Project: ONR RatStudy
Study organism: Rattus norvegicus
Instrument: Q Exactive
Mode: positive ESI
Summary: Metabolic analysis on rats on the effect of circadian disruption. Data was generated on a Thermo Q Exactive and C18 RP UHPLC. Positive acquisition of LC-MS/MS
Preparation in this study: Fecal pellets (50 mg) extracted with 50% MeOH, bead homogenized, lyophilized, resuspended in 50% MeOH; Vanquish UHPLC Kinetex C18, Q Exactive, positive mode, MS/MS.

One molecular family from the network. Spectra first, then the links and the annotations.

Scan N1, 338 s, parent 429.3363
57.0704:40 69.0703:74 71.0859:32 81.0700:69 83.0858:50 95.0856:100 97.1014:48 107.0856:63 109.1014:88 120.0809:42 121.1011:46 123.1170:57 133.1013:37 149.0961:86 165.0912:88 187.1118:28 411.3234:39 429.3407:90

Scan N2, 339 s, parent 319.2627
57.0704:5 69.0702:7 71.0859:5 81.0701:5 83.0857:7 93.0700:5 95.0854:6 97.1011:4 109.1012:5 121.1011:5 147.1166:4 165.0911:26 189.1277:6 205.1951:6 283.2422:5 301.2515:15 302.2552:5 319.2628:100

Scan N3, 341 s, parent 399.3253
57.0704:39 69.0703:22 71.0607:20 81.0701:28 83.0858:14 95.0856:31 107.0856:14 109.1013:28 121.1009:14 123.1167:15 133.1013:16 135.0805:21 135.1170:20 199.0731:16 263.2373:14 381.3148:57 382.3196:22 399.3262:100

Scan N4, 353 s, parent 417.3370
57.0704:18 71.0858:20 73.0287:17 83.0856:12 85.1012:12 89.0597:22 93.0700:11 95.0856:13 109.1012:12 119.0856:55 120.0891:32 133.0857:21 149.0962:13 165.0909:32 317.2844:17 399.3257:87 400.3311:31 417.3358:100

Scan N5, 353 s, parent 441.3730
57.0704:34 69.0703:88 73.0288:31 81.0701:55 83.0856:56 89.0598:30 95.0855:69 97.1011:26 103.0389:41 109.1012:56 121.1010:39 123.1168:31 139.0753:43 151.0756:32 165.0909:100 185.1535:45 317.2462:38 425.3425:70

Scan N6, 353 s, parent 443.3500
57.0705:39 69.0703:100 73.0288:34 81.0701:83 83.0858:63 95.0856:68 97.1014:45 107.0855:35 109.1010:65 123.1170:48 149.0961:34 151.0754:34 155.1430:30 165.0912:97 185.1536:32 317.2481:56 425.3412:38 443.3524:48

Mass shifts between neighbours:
N1 = N3 +CH2O (30.0110)
N6 = N1 +CH2 (14.0137)
N1 = N2 +C7H10O (110.0736)
N6 = N5 +O -CH2 (1.9770)
N4 = N2 +C6H10O (98.0744)

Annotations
N1: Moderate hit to Ergosterol peroxide, CC(C)C(C)C=CC(C)C1CCC2C1(C)CCC1C23C=CC2(CC(O)CCC12C)OO3; C28H44O3 as [M+H]+. The formula is firmer than the structure.
N3: The ion is C27H43O2+. Likely class: Steroids and steroid derivatives.
N6: The ion is C29H47O3+.
N2: The ion is C21H35O2+.
N5: The ion is C30H49O2+.
N4: The ion is C27H45O3+.
